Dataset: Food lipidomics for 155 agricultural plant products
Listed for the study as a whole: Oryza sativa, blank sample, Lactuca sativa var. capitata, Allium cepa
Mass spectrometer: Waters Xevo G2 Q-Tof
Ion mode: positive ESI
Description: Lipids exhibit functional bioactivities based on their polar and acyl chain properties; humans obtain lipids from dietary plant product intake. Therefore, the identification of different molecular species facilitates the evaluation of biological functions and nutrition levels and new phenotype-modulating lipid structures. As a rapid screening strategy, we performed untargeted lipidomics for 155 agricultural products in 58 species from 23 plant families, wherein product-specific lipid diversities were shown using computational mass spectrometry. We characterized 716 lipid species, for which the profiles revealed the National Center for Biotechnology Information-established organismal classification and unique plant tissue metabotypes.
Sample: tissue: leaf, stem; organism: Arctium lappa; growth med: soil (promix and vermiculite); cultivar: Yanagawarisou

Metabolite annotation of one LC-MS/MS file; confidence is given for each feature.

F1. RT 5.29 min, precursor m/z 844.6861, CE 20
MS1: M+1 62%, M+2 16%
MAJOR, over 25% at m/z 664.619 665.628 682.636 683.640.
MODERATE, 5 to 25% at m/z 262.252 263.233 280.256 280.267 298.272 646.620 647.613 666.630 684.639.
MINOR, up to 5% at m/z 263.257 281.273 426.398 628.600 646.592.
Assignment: Ion C48H94NO10+, likely [M+H]+ of C48H93NO10; structure open. Likely class: Sphingolipids. (p = 0.96).
Assigned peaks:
  m/z 262.252 C18H32N+
  m/z 298.272 C18H36NO2+
  m/z 426.398 C26H52NO3+
  m/z 646.592 C38H80NO6+
  m/z 646.620 C42H80NO3+
  m/z 647.613 C46H79O+
  m/z 664.619 C42H82NO4+
  m/z 665.628 C46H81O2+
  m/z 682.636 C42H84NO5+

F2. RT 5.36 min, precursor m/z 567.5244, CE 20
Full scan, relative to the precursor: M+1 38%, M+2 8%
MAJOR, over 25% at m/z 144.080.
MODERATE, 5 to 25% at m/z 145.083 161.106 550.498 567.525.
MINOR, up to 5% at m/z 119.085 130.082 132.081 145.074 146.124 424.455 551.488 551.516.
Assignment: Ion C38H67N2O+, likely [M+H]+ of C38H66N2O; structure open. Likely class: Indoles and derivatives. (p = 0.99).
Ranked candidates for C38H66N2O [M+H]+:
  n-octacosanoyl tryptamine, CCCCCCCCCCCCCCCCCCCCCCCCCCCC(=O)NCCc1c[nH]c2ccccc12 (0.49)
  not listed (0.51)
Assigned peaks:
  m/z 144.080 C10H10N+
  m/z 161.106 C10H13N2+
  m/z 550.498 C38H64NO+ (loss of NH3)
  m/z 567.525 C38H67N2O+ (precursor)

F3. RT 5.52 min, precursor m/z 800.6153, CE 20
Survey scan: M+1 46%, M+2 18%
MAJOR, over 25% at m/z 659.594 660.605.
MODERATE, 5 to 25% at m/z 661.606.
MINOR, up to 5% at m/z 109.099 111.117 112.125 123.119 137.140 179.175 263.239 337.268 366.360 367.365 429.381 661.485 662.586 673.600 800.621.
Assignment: PE 40:2, C45H86NO8P, [M+H]+; phosphatidylethanolamine by its class-specific fragments.
Assigned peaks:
  m/z 659.594 C43H79O4+
  m/z 660.605 C39H83NO4P+
  m/z 800.621 C45H87NO8P+ (precursor)

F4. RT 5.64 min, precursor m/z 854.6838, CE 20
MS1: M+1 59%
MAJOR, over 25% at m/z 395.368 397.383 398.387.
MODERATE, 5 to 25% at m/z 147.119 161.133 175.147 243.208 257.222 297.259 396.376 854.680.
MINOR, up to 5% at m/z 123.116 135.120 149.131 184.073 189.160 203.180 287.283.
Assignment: Ion C53H92NO7+, likely [M+NH4]+ of C53H88O7; structure open. Likely class: Steroids and steroid derivatives. (p = 0.92).
Ranked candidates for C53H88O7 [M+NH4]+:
  CCCCCC=CCC=CCC=CCCCCC(=O)OCC1OC(OC2CCC3(C)C(=CCC4C3CCC3(C)C(C(C)CCC(CC)C(C)C)CCC43)C2)C(O)C(O)C1O (in silico) (0.15)
  not listed (0.85)
Assigned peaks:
  m/z 123.116 C9H15+
  m/z 161.133 C12H17+
  m/z 175.147 C13H19+
  m/z 203.180 C15H23+
  m/z 297.259 C22H33+
  m/z 395.368 C29H47+
  m/z 397.383 C29H49+
  m/z 854.680 C53H92NO7+ (precursor)

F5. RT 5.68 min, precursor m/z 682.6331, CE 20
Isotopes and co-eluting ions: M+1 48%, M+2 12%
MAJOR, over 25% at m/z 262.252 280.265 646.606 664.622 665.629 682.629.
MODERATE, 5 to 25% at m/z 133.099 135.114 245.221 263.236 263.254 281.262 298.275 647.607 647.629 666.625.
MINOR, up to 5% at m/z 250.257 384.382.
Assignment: Ion C42H84NO5+, likely [M+H]+ of C42H83NO5; structure open. Likely class: Sphingolipids. (p = 0.98).
Assigned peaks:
  m/z 262.252 C18H32N+
  m/z 263.236 C18H31O+
  m/z 280.265 C18H34NO+
  m/z 298.275 C18H36NO2+
  m/z 384.382 C24H50NO2+
  m/z 664.622 C42H82NO4+ (loss of H2O)
  m/z 682.629 C42H84NO5+ (precursor)

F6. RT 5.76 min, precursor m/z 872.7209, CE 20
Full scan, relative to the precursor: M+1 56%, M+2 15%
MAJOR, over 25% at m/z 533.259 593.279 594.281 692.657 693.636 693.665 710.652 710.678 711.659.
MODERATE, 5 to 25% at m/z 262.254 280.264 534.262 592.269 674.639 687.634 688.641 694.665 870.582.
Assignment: Ion C50H98NO10+, likely [M+H]+ of C50H97NO10; structure open. Likely class: Sphingolipids. (p = 0.93).
Assigned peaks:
  m/z 262.254 C18H32N+
  m/z 280.264 C18H34NO+
  m/z 674.639 C44H84NO3+
  m/z 688.641 C41H86NO6+
  m/z 692.657 C44H86NO4+
  m/z 693.636 C44H85O5+
  m/z 694.665 C44H88NO4+
  m/z 710.652 C47H84NO3+
  m/z 710.678 C48H88NO2+
  m/z 711.659 C48H87O3+

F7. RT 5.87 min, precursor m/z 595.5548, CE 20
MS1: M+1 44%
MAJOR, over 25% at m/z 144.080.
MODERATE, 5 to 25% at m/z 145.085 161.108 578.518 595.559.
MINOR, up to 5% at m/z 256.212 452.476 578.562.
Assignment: Ion C40H71N2O+, likely [M+H]+ of C40H70N2O; structure open. Likely class: Indoles and derivatives. (p = 0.99).
Ranked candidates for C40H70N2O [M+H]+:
  CCCCCCCCCCCCCCCCCCCCCCCCCCCCCC(=O)NCCc1c[nH]c2ccccc12 (in silico) (0.15)
  not listed (0.85)
Assigned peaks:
  m/z 144.080 C10H10N+
  m/z 161.108 C10H13N2+
  m/z 595.559 C40H71N2O+ (precursor)

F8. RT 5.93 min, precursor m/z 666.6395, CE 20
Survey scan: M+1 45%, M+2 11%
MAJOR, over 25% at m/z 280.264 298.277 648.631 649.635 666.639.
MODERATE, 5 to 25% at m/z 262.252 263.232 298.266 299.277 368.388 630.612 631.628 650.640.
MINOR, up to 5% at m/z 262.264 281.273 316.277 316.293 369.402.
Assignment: Composition C42H84NO4+; not identified further. Likely class: Sphingolipids. (p = 1.00).
Assigned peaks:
  m/z 262.252 C18H32N+
  m/z 280.264 C18H34NO+
  m/z 298.277 C18H36NO2+
  m/z 368.388 C24H50NO+
  m/z 630.612 C42H80NO2+ (loss of 2 H2O)
  m/z 648.631 C42H82NO3+ (loss of H2O)
  m/z 666.639 C42H84NO4+ (precursor)

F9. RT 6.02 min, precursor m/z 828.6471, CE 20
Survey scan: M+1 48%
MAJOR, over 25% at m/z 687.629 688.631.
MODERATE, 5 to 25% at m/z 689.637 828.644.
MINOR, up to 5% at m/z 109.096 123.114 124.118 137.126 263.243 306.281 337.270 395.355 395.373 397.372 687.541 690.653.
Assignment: Level 3: PE 42:2 | C47H90NO8P | [M+H]+.
Assigned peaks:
  m/z 687.629 C45H83O4+
  m/z 828.644 C47H91NO8P+ (precursor)

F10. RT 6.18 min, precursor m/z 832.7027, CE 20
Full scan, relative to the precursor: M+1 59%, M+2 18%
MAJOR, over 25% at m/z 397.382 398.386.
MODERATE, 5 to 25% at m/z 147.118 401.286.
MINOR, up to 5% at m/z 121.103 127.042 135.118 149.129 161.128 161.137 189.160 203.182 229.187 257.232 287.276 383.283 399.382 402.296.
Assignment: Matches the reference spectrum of Sitoindoside I. Formula C51H90O7, ion [M+NH4]+, structure CCCCCCCCCCCCCCCC(=O)OCC1OC(OC2CCC3(C)C(=CCC4C3CCC3(C)C(C(C)CCC(CC)C(C)C)CCC43)C2)C(O)C(O)C1O. Branching and double-bond position are not determined by this spectrum. (Lipids and lipid-like molecules > Steroids and steroid derivatives).
Assigned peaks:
  m/z 135.118 C10H15+
  m/z 147.118 C11H15+
  m/z 203.182 C15H23+
  m/z 287.276 C21H35+
  m/z 397.382 C29H49+

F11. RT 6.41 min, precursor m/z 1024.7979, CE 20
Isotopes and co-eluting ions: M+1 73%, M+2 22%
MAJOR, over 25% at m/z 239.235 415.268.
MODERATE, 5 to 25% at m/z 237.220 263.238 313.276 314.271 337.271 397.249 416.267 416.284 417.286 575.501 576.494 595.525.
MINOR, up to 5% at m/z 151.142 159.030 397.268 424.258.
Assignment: Composition C59H110NO12+; not identified further. Likely class: Organooxygen compounds. (p = 0.96).
Assigned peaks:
  m/z 237.220 C16H29O+
  m/z 239.235 C16H31O+
  m/z 263.238 C18H31O+
  m/z 314.271 C18H36NO3+
  m/z 337.271 C21H37O3+
  m/z 397.249 C29H33O+
  m/z 415.268 C22H39O7+
  m/z 416.267 C21H38NO7+
  m/z 416.284 C25H38NO4+
  m/z 424.258 C19H38NO9+
  m/z 575.501 C37H67O4+
  m/z 576.494 C36H66NO4+
  m/z 595.525 C37H71O5+

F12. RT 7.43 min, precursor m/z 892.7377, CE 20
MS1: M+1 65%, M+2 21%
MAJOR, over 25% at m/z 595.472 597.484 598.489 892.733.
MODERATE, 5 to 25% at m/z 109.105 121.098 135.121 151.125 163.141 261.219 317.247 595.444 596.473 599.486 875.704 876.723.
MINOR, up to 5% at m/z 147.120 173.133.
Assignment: Composition C57H98NO6+; not identified further. Likely class: Glycerolipids. (p = 0.99).
Assigned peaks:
  m/z 173.133 C13H17+
  m/z 261.219 C18H29O+
  m/z 317.247 C21H33O2+
  m/z 595.472 C39H63O4+
  m/z 597.484 C39H65O4+
  m/z 892.733 C57H98NO6+ (precursor)

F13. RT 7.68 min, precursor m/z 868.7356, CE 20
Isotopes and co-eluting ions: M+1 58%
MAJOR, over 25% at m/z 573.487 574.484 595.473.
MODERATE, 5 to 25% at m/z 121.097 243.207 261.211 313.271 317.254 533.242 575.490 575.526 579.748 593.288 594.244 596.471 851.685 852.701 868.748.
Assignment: Composition C55H98NO6+; not identified further. Likely class: Glycerolipids. (p = 0.98).
Assigned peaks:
  m/z 313.271 C19H37O3+
  m/z 573.487 C37H65O4+
  m/z 574.484 C36H64NO4+
  m/z 575.526 C34H71O6+
  m/z 595.473 C39H63O4+
  m/z 596.471 C38H62NO4+
  m/z 852.701 C54H94NO6+ (loss of CH4)
  m/z 868.748 C55H98NO6+ (precursor)

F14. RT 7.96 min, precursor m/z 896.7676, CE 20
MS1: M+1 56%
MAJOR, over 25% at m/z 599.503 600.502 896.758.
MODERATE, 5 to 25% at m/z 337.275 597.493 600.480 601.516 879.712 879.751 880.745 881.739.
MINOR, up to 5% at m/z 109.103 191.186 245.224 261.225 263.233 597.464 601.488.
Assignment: Composition C57H102NO6+; not identified further. Likely class: Glycerolipids. (p = 1.00).
Assigned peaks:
  m/z 337.275 C21H37O3+
  m/z 597.493 C39H65O4+
  m/z 599.503 C39H67O4+
  m/z 600.502 C38H66NO4+
  m/z 601.488 C38H65O5+
  m/z 601.516 C39H69O4+
  m/z 879.751 C57H99O6+ (loss of NH3)
  m/z 880.745 C56H98NO6+ (loss of CH4)

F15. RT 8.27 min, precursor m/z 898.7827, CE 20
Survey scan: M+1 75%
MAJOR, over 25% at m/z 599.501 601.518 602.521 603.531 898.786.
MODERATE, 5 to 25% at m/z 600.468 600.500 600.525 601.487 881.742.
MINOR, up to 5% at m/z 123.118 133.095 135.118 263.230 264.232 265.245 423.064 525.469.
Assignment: Composition C57H104NO6+; not identified further. Likely class: Glycerolipids. (p = 1.00).
Assigned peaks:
  m/z 123.118 C9H15+
  m/z 135.118 C10H15+
  m/z 264.232 C17H30NO+
  m/z 525.469 C36H61O2+
  m/z 599.501 C39H67O4+
  m/z 600.468 C37H62NO5+
  m/z 600.500 C38H66NO4+
  m/z 600.525 C35H70NO6+
  m/z 601.487 C38H65O5+
  m/z 601.518 C39H69O4+
  m/z 602.521 C38H68NO4+
  m/z 603.531 C39H71O4+
  m/z 898.786 C57H104NO6+ (precursor)

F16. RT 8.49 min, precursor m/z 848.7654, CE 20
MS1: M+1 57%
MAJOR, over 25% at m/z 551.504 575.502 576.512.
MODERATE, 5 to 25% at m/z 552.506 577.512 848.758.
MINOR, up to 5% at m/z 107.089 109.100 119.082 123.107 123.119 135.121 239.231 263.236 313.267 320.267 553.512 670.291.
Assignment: Lipid: TG 50:2 (C53H98O6, [M+NH4]+). Only the total of carbons and double bonds is known.
Assigned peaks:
  m/z 551.504 C35H67O4+
  m/z 575.502 C37H67O4+

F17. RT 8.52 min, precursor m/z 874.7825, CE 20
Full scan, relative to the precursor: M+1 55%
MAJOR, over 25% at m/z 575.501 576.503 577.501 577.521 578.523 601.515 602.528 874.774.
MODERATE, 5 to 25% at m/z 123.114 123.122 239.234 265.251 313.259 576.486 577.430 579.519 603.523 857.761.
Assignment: Composition C55H104NO6+; not identified further. Likely class: Glycerolipids. (p = 0.99).
Assigned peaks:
  m/z 265.251 C18H33O+
  m/z 575.501 C37H67O4+
  m/z 576.503 C36H66NO4+
  m/z 577.521 C37H69O4+
  m/z 601.515 C39H69O4+
  m/z 857.761 C55H101O6+ (loss of NH3)
